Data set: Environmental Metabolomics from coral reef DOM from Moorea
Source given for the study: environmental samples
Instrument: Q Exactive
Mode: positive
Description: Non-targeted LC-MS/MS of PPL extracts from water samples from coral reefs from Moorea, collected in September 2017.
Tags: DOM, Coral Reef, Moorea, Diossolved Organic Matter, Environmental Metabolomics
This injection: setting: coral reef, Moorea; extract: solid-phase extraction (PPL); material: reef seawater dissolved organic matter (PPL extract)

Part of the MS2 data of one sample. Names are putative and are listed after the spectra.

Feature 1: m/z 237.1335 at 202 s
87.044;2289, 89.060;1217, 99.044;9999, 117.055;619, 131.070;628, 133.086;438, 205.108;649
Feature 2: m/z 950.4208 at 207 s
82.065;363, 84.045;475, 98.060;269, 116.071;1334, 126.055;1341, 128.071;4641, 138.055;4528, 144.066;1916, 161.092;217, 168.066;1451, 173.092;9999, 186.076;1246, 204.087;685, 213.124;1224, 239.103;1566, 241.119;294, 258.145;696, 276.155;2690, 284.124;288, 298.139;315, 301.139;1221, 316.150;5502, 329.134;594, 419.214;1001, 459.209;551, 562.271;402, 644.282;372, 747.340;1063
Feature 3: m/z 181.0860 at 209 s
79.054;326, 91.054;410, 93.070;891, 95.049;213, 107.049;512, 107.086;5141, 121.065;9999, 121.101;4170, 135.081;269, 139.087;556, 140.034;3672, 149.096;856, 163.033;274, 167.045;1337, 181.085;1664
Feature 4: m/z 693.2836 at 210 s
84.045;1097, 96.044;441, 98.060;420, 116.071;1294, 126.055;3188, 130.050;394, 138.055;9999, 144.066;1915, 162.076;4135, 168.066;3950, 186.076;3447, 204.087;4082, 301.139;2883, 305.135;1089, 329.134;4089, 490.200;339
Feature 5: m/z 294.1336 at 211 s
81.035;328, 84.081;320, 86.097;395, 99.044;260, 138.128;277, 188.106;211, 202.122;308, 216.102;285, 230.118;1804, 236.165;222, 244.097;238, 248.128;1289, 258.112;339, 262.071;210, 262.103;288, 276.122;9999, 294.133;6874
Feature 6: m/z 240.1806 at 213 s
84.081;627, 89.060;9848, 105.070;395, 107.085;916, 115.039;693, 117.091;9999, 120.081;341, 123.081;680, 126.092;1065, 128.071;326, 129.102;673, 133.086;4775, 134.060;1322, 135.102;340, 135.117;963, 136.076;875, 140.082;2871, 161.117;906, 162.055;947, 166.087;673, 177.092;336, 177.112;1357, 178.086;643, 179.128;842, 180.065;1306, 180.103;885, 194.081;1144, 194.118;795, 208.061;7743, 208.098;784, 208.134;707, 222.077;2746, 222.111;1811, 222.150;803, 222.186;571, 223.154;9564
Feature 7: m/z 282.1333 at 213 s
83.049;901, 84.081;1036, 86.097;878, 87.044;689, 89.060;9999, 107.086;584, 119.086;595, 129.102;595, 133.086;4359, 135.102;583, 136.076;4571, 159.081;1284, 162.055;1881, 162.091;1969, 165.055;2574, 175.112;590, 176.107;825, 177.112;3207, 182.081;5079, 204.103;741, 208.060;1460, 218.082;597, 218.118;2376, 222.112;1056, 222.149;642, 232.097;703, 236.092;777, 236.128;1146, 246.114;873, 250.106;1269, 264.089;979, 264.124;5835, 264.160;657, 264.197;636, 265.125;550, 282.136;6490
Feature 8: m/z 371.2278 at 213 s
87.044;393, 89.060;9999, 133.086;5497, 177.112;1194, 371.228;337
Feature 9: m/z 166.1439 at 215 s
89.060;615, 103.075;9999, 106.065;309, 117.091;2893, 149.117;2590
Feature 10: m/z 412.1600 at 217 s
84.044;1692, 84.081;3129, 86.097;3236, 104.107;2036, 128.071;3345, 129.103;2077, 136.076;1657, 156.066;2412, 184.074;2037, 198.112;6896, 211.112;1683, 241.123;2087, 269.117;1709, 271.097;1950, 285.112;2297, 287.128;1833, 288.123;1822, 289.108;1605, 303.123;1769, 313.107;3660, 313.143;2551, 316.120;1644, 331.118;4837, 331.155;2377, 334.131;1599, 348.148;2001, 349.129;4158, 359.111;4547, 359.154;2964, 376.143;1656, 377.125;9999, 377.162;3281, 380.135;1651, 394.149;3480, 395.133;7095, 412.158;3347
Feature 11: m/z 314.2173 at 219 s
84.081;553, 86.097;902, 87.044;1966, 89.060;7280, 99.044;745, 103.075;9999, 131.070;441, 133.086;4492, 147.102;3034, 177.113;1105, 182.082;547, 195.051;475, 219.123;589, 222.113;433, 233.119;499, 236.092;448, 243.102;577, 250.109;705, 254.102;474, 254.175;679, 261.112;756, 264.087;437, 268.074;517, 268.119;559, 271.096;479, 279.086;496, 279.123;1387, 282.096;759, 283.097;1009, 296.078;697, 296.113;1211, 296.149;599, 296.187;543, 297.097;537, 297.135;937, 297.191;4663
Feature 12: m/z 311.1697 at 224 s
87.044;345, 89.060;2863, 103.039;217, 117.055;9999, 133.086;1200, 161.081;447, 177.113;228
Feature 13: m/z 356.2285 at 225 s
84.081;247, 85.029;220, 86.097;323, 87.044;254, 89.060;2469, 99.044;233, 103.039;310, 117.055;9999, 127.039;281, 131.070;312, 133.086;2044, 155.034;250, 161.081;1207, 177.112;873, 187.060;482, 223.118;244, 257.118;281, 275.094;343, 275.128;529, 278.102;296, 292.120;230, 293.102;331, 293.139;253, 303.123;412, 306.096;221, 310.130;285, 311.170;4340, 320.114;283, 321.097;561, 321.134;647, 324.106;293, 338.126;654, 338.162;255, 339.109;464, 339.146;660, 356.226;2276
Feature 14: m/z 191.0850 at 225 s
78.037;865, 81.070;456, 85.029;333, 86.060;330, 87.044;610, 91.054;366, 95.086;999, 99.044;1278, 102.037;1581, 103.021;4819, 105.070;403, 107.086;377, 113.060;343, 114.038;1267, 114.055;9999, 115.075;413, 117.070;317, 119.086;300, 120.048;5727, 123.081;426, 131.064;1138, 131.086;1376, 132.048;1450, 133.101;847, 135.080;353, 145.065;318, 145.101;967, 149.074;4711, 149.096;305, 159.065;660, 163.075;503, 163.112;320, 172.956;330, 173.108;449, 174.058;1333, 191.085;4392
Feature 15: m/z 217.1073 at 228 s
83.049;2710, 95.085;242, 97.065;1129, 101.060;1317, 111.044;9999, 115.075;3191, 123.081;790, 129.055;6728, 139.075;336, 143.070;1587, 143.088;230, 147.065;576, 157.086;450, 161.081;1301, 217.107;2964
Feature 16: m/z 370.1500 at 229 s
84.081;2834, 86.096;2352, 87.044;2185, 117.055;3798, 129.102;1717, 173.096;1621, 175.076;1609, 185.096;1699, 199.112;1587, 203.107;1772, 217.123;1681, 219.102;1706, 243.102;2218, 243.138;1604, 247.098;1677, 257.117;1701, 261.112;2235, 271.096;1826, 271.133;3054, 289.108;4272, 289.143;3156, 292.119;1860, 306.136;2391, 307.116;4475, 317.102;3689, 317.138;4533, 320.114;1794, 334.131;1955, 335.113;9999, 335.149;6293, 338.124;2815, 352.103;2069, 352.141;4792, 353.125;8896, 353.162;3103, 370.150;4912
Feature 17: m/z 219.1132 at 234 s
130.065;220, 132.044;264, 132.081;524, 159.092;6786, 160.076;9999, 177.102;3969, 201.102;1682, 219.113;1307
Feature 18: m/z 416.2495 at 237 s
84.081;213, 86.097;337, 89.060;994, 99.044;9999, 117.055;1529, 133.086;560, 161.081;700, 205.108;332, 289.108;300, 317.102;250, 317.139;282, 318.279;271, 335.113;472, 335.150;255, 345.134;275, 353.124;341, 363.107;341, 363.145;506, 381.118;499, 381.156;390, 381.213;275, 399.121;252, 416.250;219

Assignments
1 (237.1335): Ion C10H21O6+, likely [M+H]+ of C10H20O6; structure open. Class: Carboxylic acids and derivatives.
Structure candidates for C10H20O6 [M+H]+, most likely first: methyl 3-[2-[2-(2-hydroxyethoxy)ethoxy]ethoxy]propanoate, COC(=O)CCOCCOCCOCCO: 0.07; COCCOC(=O)CCOCCOCCO (in silico): 0.04; not listed: 0.89
2 (950.4208): Ion C39H64N7O20+, likely [M+H]+ of C39H63N7O20; structure open. Class: Carboxylic acids and derivatives.
3 (181.0860): Ion C10H13O3+, likely [M+H]+ of C10H12O3; structure open.
4 (693.2836): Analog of (NAG)(anNAM)-Ae (CC(=O)NC1C(OC2C3COC(O3)C(NC(C)=O)C2OC(C)C(=O)NC(C)C(=O)NC(CCC(=O)O)C(=O)O)OC(CO)C(O)C1O); mass difference +14.0157, +CH2. 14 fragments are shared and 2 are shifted. So [M+H]+ of C28H44N4O16. Reads as one more CH2 (methylated form or homolog).
5 (294.1336): Assigned ions: 276.122 C15H18NO4+, 248.128 C14H18NO3+, 230.118 C14H16NO2+. Ion C15H20NO5+, likely [M+H]+ of C15H19NO5; structure open. (p = 0.93)
6 (240.1806): Ion formula C10H26NO5+; adduct and structure open. Another ion of the same compound would help confirm this.
7 (282.1333): Fragments: 264.124 C14H18NO4+, 182.081 C9H12NO3+, 136.076 C8H10NO+, 89.060 C4H9O2+. Ion C14H20NO5+, likely [M+H]+ of C14H19NO5; structure open. Class: Carboxylic acids and derivatives. (p = 0.98)
8 (371.2278): Ion formula C16H35O9+; adduct and structure open. Class: Organooxygen compounds.
9 (166.1439): Ion C7H20NO3+, likely [M+NH4]+ of C7H16O3; structure open.
Structure candidates for C7H16O3 [M+NH4]+, most likely first: 1-ethoxy-2-(2-methoxyethoxy)ethane, CCOCCOCCOC: 0.07; 1-ethoxy-2,3-dimethoxypropane, CCOCC(COC)OC: 0.03; not listed: 0.90
10 (412.1600): Ion formula C19H26NO9+; adduct and structure open.
11 (314.2173): Main product ions: 297.191 C13H29O7+, 133.086 C6H13O3+, 103.075 C5H11O2+, 89.060 C4H9O2+. Ion C13H32NO7+, likely [M+NH4]+ of C13H28O7; structure open. (p = 0.97).
Structure candidates for C13H28O7 [M+NH4]+, most likely first: hexaethylene glycol monomethyl ether, COCCOCCOCCOCCOCCOCCO: 0.46; not listed: 0.54
12 (311.1697): Assigned ions: 161.081 C7H13O4+, 133.086 C6H13O3+, 117.055 C5H9O3+, 89.060 C4H9O2+. Ion formula C13H27O8+; adduct and structure open. Class: Carboxylic acids and derivatives. (p = 1.00)
13 (356.2285): Ion C15H34NO8+, likely [M+NH4]+ of C15H30O8; structure open.
14 (191.0850): Ion formula C7H15N2O2S+; adduct and structure open. Class: Carboxylic acids and derivatives.
15 (217.1073): Ion formula C10H17O5+; adduct and structure open.
16 (370.1500): Ion formula C17H24NO8+; adduct and structure open.
17 (219.1132): Main product ions: 201.102 C12H13N2O+, 177.102 C10H13N2O+, 160.076 C10H10NO+, 159.092 C10H11N2+, 132.081 C9H10N+. Ion C12H15N2O2+, likely [M+H]+ of C12H14N2O2; structure open. Class: Indoles and derivatives. (p = 1.00).
Structure candidates for C12H14N2O2 [M+H]+, most likely first: N-Acetylserotonin, CC(=O)NCCc1c[nH]c2ccc(O)cc12: 0.11; 3a-acetoxyl-1,2,3,3a,8,8a-hexahydropyrrolo-[2,3-b]indol, CC(=O)OC12CCNC1Nc1ccccc12: 0.03; not listed: 0.86
18 (416.2495): Fragments: 161.081 C7H13O4+, 133.086 C6H13O3+, 117.055 C5H9O3+, 99.044 C5H7O2+, 89.060 C4H9O2+. Ion C17H38NO10+, likely [M+NH4]+ of C17H34O10; structure open. (p = 0.97)
